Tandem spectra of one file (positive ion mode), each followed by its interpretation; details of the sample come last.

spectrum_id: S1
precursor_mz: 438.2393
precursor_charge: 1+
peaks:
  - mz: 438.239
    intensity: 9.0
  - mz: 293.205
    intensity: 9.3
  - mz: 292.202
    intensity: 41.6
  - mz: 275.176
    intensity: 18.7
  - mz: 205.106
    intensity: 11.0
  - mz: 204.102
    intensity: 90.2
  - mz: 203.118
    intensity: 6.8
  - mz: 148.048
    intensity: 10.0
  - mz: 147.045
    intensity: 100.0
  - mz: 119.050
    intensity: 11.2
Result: Level 2: Dicoumaroyl Spermidine | C25H31N3O4 | [M+H]+ | N(CCCCNC(=O)C=Cc1ccc(O)cc1)CCCNC(=O)C=Cc1ccc(O)cc1 A positional isomer or stereoisomer could give the same spectrum. Belongs to Benzenoids > Benzene and substituted derivatives. Observed at 3.3 min.
Peaks: 438.239 precursor; 292.202 C16H26N3O2+; 275.176 C16H23N2O2+; 204.102 C12H14NO2+ (*CCCNC(=O)C=Cc1ccc(O)cc1); 203.118 C12H15N2O+; 147.045 C9H7O2+ coumaroyl acylium; 119.050 C8H7O+ (*C=Cc1ccc(O)cc1)

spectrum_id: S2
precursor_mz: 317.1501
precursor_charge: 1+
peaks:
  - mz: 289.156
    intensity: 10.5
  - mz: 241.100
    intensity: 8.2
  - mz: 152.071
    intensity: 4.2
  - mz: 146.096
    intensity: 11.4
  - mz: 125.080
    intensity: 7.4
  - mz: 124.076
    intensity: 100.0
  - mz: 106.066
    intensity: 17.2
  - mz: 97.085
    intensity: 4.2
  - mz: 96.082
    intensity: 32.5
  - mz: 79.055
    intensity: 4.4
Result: Ion C17H21N2O4+, likely [M+H]+ of C17H20N2O4; structure open. Class: Carboxylic acids and derivatives. Observed at 3.4 min.
Peaks: 289.156 C16H21N2O3+ (loss of CO); 152.071 C8H10NO2+; 146.096 C10H12N+; 124.076 C7H10NO+; 106.066 C7H8N+; 96.082 C6H10N+; 79.055 C6H7+

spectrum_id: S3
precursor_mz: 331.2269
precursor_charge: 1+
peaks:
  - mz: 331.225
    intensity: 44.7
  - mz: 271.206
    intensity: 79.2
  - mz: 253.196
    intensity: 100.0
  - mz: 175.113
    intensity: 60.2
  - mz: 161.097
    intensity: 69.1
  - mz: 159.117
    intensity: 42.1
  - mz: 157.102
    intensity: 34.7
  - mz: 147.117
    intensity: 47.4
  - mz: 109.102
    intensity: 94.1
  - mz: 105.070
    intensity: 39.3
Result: Ion formula C21H31O3+; adduct and structure open. Observed at 3.7 min.
Peaks: 331.225 precursor; 271.206 C19H27O+ (loss of C2H4O2); 253.196 C19H25+ (loss of C2H6O3); 175.113 C12H15O+; 161.097 C11H13O+; 159.117 C12H15+; 157.102 C12H13+; 147.117 C11H15+; 109.102 C8H13+; 105.070 C8H9+

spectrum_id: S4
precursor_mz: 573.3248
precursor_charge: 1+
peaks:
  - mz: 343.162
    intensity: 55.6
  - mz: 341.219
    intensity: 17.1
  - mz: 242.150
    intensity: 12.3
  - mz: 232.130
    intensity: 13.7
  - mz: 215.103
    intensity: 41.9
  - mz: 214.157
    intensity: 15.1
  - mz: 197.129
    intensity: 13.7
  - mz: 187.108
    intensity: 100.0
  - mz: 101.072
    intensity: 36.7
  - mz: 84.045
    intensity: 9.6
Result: Ion C25H45N6O9+, likely [M+H]+ of C25H44N6O9; structure open. Class: Carboxylic acids and derivatives. Observed at 3.2 min.
Peaks: 343.162 C14H23N4O6+; 242.150 C11H20N3O3+; 232.130 C9H18N3O4+; 215.103 C9H15N2O4+; 214.157 C10H20N3O2+; 197.129 C10H17N2O2+; 187.108 C8H15N2O3+; 101.072 C4H9N2O+; 84.045 C4H6NO+
Possible structures for C25H44N6O9 [M+H]+ (probability): CC(C)CC(NC(=O)C(CCC(N)=O)NC(=O)C(NC(=O)C(N)CC(=O)O)C(C)C)C(=O)NC(C(=O)O)C(C)C (in silico) 7%; CCC(C)C(NC(=O)C(CCC(N)=O)NC(=O)C(NC(=O)C(N)CC(=O)O)C(C)C)C(=O)NC(C(=O)O)C(C)C (in silico) 4%; other 89%

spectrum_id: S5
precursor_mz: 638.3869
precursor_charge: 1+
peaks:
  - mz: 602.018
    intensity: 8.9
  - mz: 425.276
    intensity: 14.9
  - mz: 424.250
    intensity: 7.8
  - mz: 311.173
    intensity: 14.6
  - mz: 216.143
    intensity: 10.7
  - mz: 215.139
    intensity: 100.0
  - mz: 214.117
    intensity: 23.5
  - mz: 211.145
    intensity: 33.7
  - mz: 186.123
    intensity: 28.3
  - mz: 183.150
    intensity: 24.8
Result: Ion C30H52N7O8+, likely [M+H]+ of C30H51N7O8; structure open. Class: Polypeptides. Observed at 3.5 min.
Peaks: 425.276 C21H37N4O5+; 311.173 C14H23N4O4+; 215.139 C10H19N2O3+; 211.145 C11H19N2O2+; 183.150 C10H19N2O+

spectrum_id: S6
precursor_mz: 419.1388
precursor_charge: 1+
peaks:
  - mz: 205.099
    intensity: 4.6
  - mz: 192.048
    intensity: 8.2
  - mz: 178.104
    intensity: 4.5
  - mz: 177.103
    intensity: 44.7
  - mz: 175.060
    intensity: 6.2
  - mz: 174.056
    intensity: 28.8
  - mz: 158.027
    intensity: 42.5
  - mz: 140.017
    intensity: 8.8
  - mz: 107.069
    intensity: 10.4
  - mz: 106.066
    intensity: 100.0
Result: Ion C19H23N4O5S+, likely [M+H]+ of C19H22N4O5S; structure open. Observed at 3.1 min.
Peaks: 205.099 C11H13N2O2+; 192.048 C10H10NOS+; 177.103 C10H13N2O+; 174.056 C10H8NO2+; 158.027 C6H8NO2S+; 140.017 C6H6NOS+; 106.066 C7H8N+
Possible structures for C19H22N4O5S [M+H]+ (probability): CC1=C(C(=O)O)N2C(=O)C(NC(=O)C(NC(=O)C(C)N)c3ccccc3)C2SC1 (in silico) 19%; other 81%

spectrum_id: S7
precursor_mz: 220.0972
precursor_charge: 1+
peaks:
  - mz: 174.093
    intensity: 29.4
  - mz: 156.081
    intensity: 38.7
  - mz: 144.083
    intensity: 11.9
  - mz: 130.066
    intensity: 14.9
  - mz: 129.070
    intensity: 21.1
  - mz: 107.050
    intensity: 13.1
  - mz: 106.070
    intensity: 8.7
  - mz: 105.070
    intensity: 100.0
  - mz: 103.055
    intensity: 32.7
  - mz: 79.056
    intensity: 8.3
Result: Ion formula C12H14NO3+; adduct and structure open. Class: Carboxylic acids and derivatives. Observed at 3.1 min.
Peaks: 174.093 C11H12NO+ (loss of CH2O2); 156.081 C11H10N+ (loss of CH2O2 + H2O); 130.066 C9H8N+ (loss of C3H6O3); 129.070 C10H9+ (loss of C2H5NO3); 107.050 C7H7O+; 105.070 C8H9+; 103.055 C8H7+

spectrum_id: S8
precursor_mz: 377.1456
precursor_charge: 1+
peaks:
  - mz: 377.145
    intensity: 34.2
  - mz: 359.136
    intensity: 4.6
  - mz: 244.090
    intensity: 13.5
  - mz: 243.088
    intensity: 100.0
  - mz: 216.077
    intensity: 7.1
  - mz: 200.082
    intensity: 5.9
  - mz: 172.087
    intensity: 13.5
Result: C17H20N4O6, seen as [M+H]+. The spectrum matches Riboflavin, Cc1cc2nc3c(=O)[nH]c(=O)nc-3n(CC(O)C(O)C(O)CO)c2cc1C (MSI level 2). A positional isomer or stereoisomer could give the same spectrum. Compound class: Pteridines and derivatives. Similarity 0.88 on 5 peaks. Observed at 2.8 min.
Peaks: 377.145 precursor; 359.136 C17H19N4O5+ (loss of H2O); 200.082 C11H10N3O+; 172.087 C10H10N3+

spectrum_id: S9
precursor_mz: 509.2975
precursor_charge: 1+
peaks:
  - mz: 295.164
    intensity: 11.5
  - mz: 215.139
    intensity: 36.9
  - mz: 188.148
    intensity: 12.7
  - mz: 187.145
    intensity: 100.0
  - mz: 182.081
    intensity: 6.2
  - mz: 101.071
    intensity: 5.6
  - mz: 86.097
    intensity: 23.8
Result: Ion C25H41N4O7+, likely [M+H]+ of C25H40N4O7; structure open. Class: Polypeptides. Observed at 3.1 min.
Peaks: 187.145 C9H19N2O2+; 182.081 C9H12NO3+; 101.071 C4H9N2O+; 86.097 C5H12N+
Possible structures for C25H40N4O7 [M+H]+ (probability): CCC(C)C(NC(=O)C(N)C(C)O)C(=O)NC(CC(C)C)C(=O)NC(Cc1ccc(O)cc1)C(=O)O (in silico) 7%; CC(C)CC(NC(=O)C(CC(C)C)NC(=O)C(N)C(C)O)C(=O)NC(Cc1ccc(O)cc1)C(=O)O (in silico) 4%; other 89%

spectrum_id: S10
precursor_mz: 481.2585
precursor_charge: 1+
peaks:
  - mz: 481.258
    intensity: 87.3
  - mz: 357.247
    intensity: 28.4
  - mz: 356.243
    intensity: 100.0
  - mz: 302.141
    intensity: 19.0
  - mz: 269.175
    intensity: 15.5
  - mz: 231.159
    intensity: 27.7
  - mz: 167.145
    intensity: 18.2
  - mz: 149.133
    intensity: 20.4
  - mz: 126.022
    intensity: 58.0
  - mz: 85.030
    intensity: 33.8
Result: Ion C21H41N2O8S+, likely [M+H]+ of C21H40N2O8S; structure open. Class: Fatty Acyls. Observed at 3.6 min.
Peaks: 481.258 precursor; 356.243 C19H34NO5+; 269.175 C15H25O4+; 231.159 C12H23O4+; 149.133 C11H17+; 126.022 C2H8NO3S+
Possible structures for C21H40N2O8S [M+H]+ (probability): C[N+](C)(C)CC(CC(=O)[O-])OC(=O)CCCCCCCCCCC(=O)NCCS(=O)(=O)O (in silico) 22%; other 78%

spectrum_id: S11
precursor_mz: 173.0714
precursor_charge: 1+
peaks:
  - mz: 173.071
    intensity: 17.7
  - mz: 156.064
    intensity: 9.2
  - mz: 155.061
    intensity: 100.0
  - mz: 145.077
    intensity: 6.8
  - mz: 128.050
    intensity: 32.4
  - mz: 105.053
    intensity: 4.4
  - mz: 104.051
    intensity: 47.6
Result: Ion C10H9N2O+, likely [M+H]+ of C10H8N2O; structure open. Observed at 3.0 min.
Peaks: 173.071 precursor; 155.061 C10H7N2+ (loss of H2O); 145.077 C9H9N2+ (loss of CO); 128.050 C9H6N+ (loss of CH3NO); 104.051 C7H6N+ (loss of C3H3NO)

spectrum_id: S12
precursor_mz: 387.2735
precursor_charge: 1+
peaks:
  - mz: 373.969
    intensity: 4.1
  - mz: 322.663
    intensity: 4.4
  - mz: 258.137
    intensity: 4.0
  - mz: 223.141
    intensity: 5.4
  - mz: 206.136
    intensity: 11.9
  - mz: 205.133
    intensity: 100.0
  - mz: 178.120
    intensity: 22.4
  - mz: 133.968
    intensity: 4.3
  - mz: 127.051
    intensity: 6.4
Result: Ion formula C20H36N4NaO2+; adduct and structure open. Observed at 3.6 min.
Peaks: 205.133 C10H18N2NaO+; 127.051 C5H7N2O2+

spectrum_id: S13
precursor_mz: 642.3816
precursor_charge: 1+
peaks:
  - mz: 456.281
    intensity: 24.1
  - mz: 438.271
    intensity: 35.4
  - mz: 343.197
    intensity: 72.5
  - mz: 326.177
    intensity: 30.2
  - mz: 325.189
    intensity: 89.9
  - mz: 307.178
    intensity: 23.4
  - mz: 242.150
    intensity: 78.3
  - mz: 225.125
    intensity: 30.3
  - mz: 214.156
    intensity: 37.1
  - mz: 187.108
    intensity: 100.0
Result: Ion C29H52N7O9+, likely [M+H]+ of C29H51N7O9; structure open. Observed at 3.3 min.
Peaks: 438.271 C20H40NO9+; 343.197 C14H31O9+; 326.177 C20H24NO3+; 325.189 C15H25N4O4+; 307.178 C15H23N4O3+; 242.150 C11H20N3O3+; 225.125 C11H17N2O3+; 214.156 C10H20N3O2+; 187.108 C8H15N2O3+

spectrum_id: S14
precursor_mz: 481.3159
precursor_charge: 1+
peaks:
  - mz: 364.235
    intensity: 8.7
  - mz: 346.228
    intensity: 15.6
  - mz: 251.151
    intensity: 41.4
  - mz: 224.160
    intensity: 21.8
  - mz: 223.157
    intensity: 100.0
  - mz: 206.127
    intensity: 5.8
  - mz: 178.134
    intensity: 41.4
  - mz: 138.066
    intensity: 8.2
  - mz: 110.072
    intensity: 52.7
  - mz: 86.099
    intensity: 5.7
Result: Ion C23H41N6O5+, likely [M+H]+ of C23H40N6O5; structure open. Class: Polypeptides. Observed at 2.8 min.
Peaks: 364.235 C18H30N5O3+; 346.228 C20H30N2O3+•; 251.151 C12H19N4O2+; 223.157 C11H19N4O+; 178.134 C10H16N3+; 138.066 C6H8N3O+; 110.072 C5H8N3+
Possible structures for C23H40N6O5 [M+H]+ (probability): CC(C)CC(NC(=O)C(N)Cc1cnc[nH]1)C(=O)NC(CC(C)C)C(=O)NC(C(=O)O)C(C)C (in silico) 6%; CCC(C)C(NC(=O)C(N)Cc1cnc[nH]1)C(=O)NC(CC(C)C)C(=O)NC(C(=O)O)C(C)C (in silico) 4%; other 90%

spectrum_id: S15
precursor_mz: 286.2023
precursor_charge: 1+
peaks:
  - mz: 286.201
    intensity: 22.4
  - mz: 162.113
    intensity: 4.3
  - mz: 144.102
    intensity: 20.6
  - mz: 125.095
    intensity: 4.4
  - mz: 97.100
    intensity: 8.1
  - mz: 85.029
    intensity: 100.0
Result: Ion formula C15H28NO4+; adduct and structure open. Class: Fatty Acyls. Observed at 3.7 min.
Peaks: 286.201 precursor; 162.113 C7H16NO3+; 144.102 C7H14NO2+; 85.029 C4H5O2+

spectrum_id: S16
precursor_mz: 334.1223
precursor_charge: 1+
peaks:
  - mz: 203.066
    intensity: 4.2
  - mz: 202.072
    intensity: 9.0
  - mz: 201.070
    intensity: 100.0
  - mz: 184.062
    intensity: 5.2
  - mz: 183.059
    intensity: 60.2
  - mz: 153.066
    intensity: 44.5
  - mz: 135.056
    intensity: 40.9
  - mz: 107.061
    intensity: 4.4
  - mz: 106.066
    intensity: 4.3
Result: Ion C16H20N3O3S+, likely [M+H]+ of C16H19N3O3S; structure open. Class: Carboxylic acids and derivatives. Observed at 3.3 min.
Peaks: 201.070 C8H13N2O2S+; 183.059 C8H11N2OS+; 153.066 C7H9N2O2+; 135.056 C7H7N2O+; 107.061 C6H7N2+; 106.066 C7H8N+
Possible structures for C16H19N3O3S [M+H]+ (probability): CSCCCc1ncc(C(=O)NC(C(=O)O)c2ccccc2)[nH]1 (in silico) 15%; other 85%

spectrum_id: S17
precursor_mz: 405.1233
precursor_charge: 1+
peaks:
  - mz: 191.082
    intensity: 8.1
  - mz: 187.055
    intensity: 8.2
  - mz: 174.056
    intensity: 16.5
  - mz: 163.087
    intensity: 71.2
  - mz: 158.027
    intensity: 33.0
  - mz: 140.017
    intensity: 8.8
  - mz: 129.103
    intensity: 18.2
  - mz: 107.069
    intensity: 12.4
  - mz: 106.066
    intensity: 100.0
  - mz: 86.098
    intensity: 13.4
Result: Ion C18H21N4O5S+, likely [M+H]+ of C18H20N4O5S; structure open. Observed at 2.9 min.
Peaks: 191.082 C10H11N2O2+; 174.056 C10H8NO2+; 163.087 C9H11N2O+; 158.027 C6H8NO2S+; 140.017 C6H6NOS+; 129.103 C6H13N2O+; 106.066 C7H8N+
Possible structures for C18H20N4O5S [M+H]+ (probability): CC1=C(C(=O)O)N2C(=O)C(NC(=O)C(NC(=O)CN)c3ccccc3)C2SC1 (in silico) 16%; CC1=C(C(=O)NCC(=O)O)N2C(=O)C(NC(=O)C(N)c3ccccc3)C2SC1 (in silico) 4%; other 80%

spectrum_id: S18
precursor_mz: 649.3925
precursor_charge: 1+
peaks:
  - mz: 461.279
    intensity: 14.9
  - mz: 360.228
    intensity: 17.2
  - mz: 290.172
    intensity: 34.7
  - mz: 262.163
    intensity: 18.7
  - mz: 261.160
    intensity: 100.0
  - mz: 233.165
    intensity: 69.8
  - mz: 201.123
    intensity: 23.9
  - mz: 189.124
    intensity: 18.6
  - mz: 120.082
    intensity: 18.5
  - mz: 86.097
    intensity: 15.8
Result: Ion C32H53N6O8+, likely [M+H]+ of C32H52N6O8; structure open. Class: Polypeptides. Observed at 3.8 min.
Peaks: 290.172 C12H24N3O5+; 261.160 C15H21N2O2+; 233.165 C14H21N2O+; 189.124 C8H17N2O3+; 120.082 C8H10N+; 86.097 C5H12N+

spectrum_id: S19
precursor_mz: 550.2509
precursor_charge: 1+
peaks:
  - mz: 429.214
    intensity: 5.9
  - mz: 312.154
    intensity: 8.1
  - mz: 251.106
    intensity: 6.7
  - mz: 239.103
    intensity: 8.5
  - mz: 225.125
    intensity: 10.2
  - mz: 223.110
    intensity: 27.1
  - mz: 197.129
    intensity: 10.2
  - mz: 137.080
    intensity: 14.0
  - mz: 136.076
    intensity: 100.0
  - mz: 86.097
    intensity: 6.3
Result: Ion C25H36N5O9+, likely [M+H]+ of C25H35N5O9; structure open. Class: Polypeptides. Observed at 3.0 min.
Peaks: 239.103 C11H15N2O4+; 197.129 C10H17N2O2+; 136.076 C8H10NO+; 86.097 C5H12N+
Possible structures for C25H35N5O9 [M+H]+ (probability): CC(C)CC(NC(=O)C1CCC(=O)N1)C(=O)NC(CO)C(=O)NC(Cc1ccc(O)cc1)C(=O)NCC(=O)O (in silico) 12%; CCC(C)C(NC(=O)C1CCC(=O)N1)C(=O)NC(CO)C(=O)NC(Cc1ccc(O)cc1)C(=O)NCC(=O)O (in silico) 4%; other 84%

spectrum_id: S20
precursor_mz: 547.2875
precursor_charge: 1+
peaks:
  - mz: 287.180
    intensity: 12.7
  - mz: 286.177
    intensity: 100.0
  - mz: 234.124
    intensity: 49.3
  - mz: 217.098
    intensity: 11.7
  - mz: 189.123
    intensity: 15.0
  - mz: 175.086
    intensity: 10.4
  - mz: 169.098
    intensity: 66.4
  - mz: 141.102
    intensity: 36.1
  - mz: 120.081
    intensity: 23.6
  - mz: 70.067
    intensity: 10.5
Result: Ion C26H39N6O7+, likely [M+H]+ of C26H38N6O7; structure open. Class: Polypeptides. Observed at 3.2 min.
Peaks: 286.177 C13H24N3O4+; 217.098 C12H13N2O2+; 175.086 C10H11N2O+; 169.098 C8H13N2O2+; 141.102 C7H13N2O+; 120.081 C8H10N+
Possible structures for C26H38N6O7 [M+H]+ (probability): CC(NC(=O)C1CCCN1C(=O)C(Cc1ccccc1)NC(=O)C(N)CC(N)=O)C(=O)NC(C(=O)O)C(C)C (in silico) 23%; other 77%

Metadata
Organism: Acinonyx jubatus
MS platform: maXis
Sample metadata: extract: 50% methanol; treatment: diet transition phase 3; material: feces; method: C18 UHPLC, maXis Q-TOF, positive mode
Dataset: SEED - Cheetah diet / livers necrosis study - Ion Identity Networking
